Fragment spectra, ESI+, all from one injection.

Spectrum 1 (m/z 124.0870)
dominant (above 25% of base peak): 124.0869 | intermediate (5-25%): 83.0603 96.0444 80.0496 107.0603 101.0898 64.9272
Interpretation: Composition C6H10N3+; not identified further. Eluted at 719 s.

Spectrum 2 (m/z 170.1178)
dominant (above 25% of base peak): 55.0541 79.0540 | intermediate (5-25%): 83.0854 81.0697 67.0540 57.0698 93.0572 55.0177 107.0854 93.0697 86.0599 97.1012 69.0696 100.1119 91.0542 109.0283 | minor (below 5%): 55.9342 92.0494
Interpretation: Fragments: 83.0854 C6H11+, 81.0697 C6H9+, 79.0540 C6H7+, 67.0540 C5H7+, 55.0541 C4H7+, 55.0177 C3H3O+. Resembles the [M+H-H2O]+ spectrum of Azelaic acid (O=C(O)CCCCCCCC(=O)O, m/z 171.1016); the precursor differs by +HN -O. (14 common, 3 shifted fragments) Ion formula C9H16NO2+. Treat the relationship as a lead only. Eluted at 723 s.

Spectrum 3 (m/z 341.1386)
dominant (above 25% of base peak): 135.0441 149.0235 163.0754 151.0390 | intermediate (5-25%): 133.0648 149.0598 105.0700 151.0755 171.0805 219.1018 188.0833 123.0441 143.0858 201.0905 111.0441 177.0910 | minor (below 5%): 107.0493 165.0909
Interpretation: Assigned ions: 149.0235 C8H5O3+, 135.0441 C8H7O2+. Composition C20H21O5+; not identified further. Eluted at 741 s.

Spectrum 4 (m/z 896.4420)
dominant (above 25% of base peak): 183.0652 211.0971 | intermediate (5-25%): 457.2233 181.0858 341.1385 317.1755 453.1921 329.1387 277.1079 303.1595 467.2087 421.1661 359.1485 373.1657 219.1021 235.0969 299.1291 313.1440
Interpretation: No annotation. Eluted at 742 s.

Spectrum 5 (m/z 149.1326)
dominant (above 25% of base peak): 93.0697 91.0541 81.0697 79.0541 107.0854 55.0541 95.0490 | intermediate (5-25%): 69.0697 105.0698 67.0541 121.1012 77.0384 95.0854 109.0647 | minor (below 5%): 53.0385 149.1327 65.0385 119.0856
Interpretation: Fragments: 93.0697 C7H9+, 91.0541 C7H7+, 81.0697 C6H9+. Composition C11H17+; not identified further. Eluted at 743 s.

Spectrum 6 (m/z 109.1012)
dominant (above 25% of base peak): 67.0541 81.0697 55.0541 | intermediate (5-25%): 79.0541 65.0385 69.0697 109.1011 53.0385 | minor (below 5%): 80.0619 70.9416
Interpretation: Main product ions: 81.0697 C6H9+, 67.0541 C5H7+, 55.0541 C4H7+. Composition C8H13+; not identified further. Eluted at 743 s.

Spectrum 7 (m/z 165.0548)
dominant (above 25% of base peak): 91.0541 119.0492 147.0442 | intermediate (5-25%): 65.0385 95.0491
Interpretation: Assigned ions: 147.0442 C9H7O2+, 119.0492 C8H7O+, 95.0491 C6H7O+, 91.0541 C7H7+, 65.0385 C5H5+. Composition C9H9O3+; not identified further. Class: Cinnamic acids and derivatives. Eluted at 754 s.

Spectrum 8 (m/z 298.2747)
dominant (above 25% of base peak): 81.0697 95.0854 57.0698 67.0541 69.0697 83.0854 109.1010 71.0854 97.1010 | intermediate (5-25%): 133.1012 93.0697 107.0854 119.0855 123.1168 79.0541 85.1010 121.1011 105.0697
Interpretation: Fragment formulas: 95.0854 C7H11+, 83.0854 C6H11+, 81.0697 C6H9+, 69.0697 C5H9+, 67.0541 C5H7+, 57.0698 C4H9+. Composition C18H36NO2+; not identified further. Eluted at 755 s.

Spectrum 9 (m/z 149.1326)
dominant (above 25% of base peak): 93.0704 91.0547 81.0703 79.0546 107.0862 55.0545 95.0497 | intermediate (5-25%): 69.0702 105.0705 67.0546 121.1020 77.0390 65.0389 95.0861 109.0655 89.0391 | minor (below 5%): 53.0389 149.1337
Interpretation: Main product ions: 93.0704 C7H9+, 91.0547 C7H7+, 81.0703 C6H9+, 79.0546 C6H7+. Composition C11H17+; not identified further. Eluted at 765 s.

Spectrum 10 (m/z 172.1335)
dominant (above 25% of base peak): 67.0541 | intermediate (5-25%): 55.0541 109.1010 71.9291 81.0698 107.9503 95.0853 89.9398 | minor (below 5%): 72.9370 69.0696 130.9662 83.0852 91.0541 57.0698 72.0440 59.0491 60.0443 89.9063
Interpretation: Main product ions: 109.1010 C8H13+, 95.0853 C7H11+, 81.0698 C6H9+, 69.0696 C5H9+, 67.0541 C5H7+, 55.0541 C4H7+. Composition C9H18NO2+; not identified further. Eluted at 769 s.

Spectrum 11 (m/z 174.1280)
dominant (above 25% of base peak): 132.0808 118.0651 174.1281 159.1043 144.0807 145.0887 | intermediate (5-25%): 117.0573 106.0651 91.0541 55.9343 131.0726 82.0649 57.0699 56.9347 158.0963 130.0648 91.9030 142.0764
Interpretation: Neutral formula C12H15N ([M+H]+); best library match 2,2,4-Trimethyl-1,2-dihydroquinoline, SMILES CC1=CC(C)(C)Nc2ccccc21. Eluted at 777 s.

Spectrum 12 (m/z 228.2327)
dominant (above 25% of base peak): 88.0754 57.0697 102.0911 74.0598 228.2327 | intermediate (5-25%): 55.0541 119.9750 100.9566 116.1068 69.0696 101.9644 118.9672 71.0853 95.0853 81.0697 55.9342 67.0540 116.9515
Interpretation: Fragments: 102.0911 C5H12NO+, 88.0754 C4H10NO+, 57.0697 C4H9+. [M+H]+ of C14H29NO: Tetradecanamide, CCCCCCCCCCCCCC(N)=O, or an isomer much like it. Class: Fatty Acyls. Eluted at 785 s.
Structure candidates for C14H29NO [M+H]+, most likely first: Tetradecanamide, CCCCCCCCCCCCCC(N)=O, p=0.90 | none of these, p=0.10

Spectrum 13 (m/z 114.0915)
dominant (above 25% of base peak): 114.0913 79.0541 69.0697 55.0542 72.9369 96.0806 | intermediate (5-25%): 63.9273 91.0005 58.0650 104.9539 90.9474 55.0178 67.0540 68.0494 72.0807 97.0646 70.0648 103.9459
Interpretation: Assigned ions: 79.0541 C6H7+, 69.0697 C5H9+. Composition C6H12NO+; not identified further. Eluted at 787 s.

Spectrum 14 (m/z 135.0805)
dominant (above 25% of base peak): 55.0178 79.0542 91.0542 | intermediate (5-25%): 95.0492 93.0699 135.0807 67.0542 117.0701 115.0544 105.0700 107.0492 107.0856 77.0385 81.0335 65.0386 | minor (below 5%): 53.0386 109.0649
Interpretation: Fragments: 95.0492 C6H7O+, 93.0699 C7H9+, 91.0542 C7H7+, 79.0542 C6H7+, 67.0542 C5H7+, 55.0178 C3H3O+. Composition C9H11O+; not identified further. Eluted at 794 s.

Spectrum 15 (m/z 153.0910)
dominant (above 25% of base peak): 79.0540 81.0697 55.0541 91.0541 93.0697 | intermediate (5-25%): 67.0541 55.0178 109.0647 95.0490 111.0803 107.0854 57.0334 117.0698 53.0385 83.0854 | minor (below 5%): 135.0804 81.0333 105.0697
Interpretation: Peaks explained: 93.0697 C7H9+, 91.0541 C7H7+, 81.0697 C6H9+, 79.0540 C6H7+, 67.0541 C5H7+, 55.0541 C4H7+. C9H13O2+; most likely C9H12O2 as [M+H]+. No structure assigned. Eluted at 795 s.

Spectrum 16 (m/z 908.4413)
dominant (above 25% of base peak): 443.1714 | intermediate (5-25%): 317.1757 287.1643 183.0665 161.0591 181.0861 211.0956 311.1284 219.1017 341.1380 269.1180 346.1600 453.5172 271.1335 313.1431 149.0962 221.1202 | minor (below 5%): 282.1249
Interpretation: Unknown. Eluted at 799 s.

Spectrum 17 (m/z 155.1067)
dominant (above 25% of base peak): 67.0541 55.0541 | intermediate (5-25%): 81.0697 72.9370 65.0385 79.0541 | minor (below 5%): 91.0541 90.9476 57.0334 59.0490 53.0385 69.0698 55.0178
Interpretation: Peaks explained: 67.0541 C5H7+, 55.0541 C4H7+. Composition C9H15O2+; not identified further. Eluted at 809 s.

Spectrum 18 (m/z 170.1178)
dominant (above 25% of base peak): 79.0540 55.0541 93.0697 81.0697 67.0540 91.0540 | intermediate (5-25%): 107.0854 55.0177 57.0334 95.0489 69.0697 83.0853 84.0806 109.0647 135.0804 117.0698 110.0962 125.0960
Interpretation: Composition C9H16NO2+; not identified further. Eluted at 810 s.

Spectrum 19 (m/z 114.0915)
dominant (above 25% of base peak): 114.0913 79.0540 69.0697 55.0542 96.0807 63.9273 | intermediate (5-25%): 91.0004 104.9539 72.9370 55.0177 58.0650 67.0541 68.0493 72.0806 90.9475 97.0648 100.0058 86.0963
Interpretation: Fragment formulas: 96.0807 C6H10N+, 79.0540 C6H7+, 69.0697 C5H9+, 55.0542 C4H7+. Composition C6H12NO+; not identified further. Eluted at 825 s.

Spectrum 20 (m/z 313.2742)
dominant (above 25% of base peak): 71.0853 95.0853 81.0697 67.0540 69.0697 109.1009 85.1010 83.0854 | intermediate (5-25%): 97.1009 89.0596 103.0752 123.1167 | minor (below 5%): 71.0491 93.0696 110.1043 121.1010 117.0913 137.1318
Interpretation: Fragment formulas: 95.0853 C7H11+, 71.0853 C5H11+. Composition C19H37O3+; not identified further. Class: Glycerolipids. Eluted at 830 s.

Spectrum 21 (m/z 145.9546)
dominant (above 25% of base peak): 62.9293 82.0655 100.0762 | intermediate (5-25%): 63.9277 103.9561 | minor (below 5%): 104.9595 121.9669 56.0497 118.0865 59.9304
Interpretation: No annotation. Eluted at 845 s.

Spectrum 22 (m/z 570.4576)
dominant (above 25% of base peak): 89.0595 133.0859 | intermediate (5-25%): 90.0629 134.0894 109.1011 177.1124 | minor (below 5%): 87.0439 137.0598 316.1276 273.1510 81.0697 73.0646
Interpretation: Peaks explained: 177.1124 C8H17O4+, 133.0859 C6H13O3+, 109.1011 C8H13+, 89.0595 C4H9O2+, 87.0439 C4H7O2+. C29H64NO9+; most likely C29H60O9 as [M+NH4]+. No structure assigned. Class: Organooxygen compounds. Eluted at 858 s.
Structure candidates for C29H60O9 [M+NH4]+, most likely first: CCCCCCCCCCCC(C)OCCOCCOCCOCCOCCOCCOCCOCCO, p=0.26 | CCCCCCCCCCCCCOCCOCCOCCOCCOCCOCCOCCOCCO, p=0.14 | CCCCCCCCCCC(CC)OCCOCCOCCOCCOCCOCCOCCOCCO (in silico), p=0.04 | CCCCCCC(CCCCCC)OCCOCCOCCOCCOCCOCCOCCOCCO (in silico), p=0.03 | none of these, p=0.53

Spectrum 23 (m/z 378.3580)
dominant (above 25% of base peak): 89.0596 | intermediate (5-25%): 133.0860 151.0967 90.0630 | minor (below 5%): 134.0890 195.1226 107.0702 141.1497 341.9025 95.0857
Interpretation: C21H48NO4+; most likely C21H44O4 as [M+NH4]+. No structure assigned. Class: Organooxygen compounds. Eluted at 862 s.
Structure candidates for C21H44O4 [M+NH4]+, most likely first: 2-[2-(2-pentadecoxyethoxy)ethoxy]ethanol, CCCCCCCCCCCCCCCOCCOCCOCCO, p=0.48 | none of these, p=0.52

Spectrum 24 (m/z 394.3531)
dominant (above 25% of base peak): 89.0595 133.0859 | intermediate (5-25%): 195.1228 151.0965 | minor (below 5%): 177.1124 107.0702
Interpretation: Peaks explained: 195.1228 C8H19O5+, 151.0965 C6H15O4+. C21H48NO5+; most likely C21H44O5 as [M+NH4]+. No structure assigned. Class: Organooxygen compounds. Eluted at 867 s.
Structure candidates for C21H44O5 [M+NH4]+, most likely first: 2-[2-[2-(2-tridecoxyethoxy)ethoxy]ethoxy]ethanol, CCCCCCCCCCCCCOCCOCCOCCOCCO, p=0.13 | 2-[2-[2-(2-tridecan-7-yloxyethoxy)ethoxy]ethoxy]ethanol, CCCCCCC(CCCCCC)OCCOCCOCCOCCO, p=0.06 | CCCCCCCCCCCC(C)OCCOCCOCCOCCO (in silico), p=0.04 | none of these, p=0.77

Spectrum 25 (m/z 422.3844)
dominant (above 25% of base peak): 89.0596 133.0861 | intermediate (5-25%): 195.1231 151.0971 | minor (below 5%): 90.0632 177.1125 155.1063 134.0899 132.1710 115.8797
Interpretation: Fragment formulas: 195.1231 C8H19O5+, 151.0971 C6H15O4+. C23H52NO5+; most likely C23H48O5 as [M+NH4]+. No structure assigned. Eluted at 867 s.
Structure candidates for C23H48O5 [M+NH4]+, most likely first: 2-[2-[2-(2-pentadecoxyethoxy)ethoxy]ethoxy]ethanol, CCCCCCCCCCCCCCCOCCOCCOCCOCCO, p=0.52 | none of these, p=0.48

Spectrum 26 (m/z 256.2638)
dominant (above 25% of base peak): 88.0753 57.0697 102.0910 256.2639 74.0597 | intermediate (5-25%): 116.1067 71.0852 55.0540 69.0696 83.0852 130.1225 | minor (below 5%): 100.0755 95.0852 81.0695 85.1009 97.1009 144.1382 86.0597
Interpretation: Peaks explained: 102.0910 C5H12NO+, 88.0753 C4H10NO+, 57.0697 C4H9+. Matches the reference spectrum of Palmitamide. Formula C16H33NO, ion [M+H]+, structure C(CCCCCCCCCCCC)CCC(N)=O. Branching and double-bond position are not determined by this spectrum. Compound class: Fatty Acyls. Eluted at 876 s.

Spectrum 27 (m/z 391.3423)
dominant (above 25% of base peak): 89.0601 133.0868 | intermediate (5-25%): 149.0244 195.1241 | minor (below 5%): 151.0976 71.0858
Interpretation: Composition C22H47O5+; not identified further. This ion alone may not settle the call. Eluted at 902 s.

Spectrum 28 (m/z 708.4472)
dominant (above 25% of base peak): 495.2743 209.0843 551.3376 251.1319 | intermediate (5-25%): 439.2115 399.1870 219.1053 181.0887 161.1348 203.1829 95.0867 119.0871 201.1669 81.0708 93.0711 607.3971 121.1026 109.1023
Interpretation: Not annotated. Eluted at 909 s.

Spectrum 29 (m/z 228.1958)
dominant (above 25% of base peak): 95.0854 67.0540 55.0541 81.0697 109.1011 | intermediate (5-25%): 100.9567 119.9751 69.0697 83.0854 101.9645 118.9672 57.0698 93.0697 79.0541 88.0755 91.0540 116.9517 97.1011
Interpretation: Assigned ions: 95.0854 C7H11+, 81.0697 C6H9+, 67.0540 C5H7+, 55.0541 C4H7+. Composition C13H26NO2+; not identified further. Eluted at 913 s.

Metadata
Species: Piper
Instrument: Orbitrap ID-X
Preparation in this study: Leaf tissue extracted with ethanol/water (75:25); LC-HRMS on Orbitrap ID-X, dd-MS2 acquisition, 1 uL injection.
Material: leaf
Method: LC-HRMS Orbitrap ID-X, dd-MS2, 1 uL injection
Extract: ethanol/water 75:25
Project: Piper Plants LC-HRMS Screening
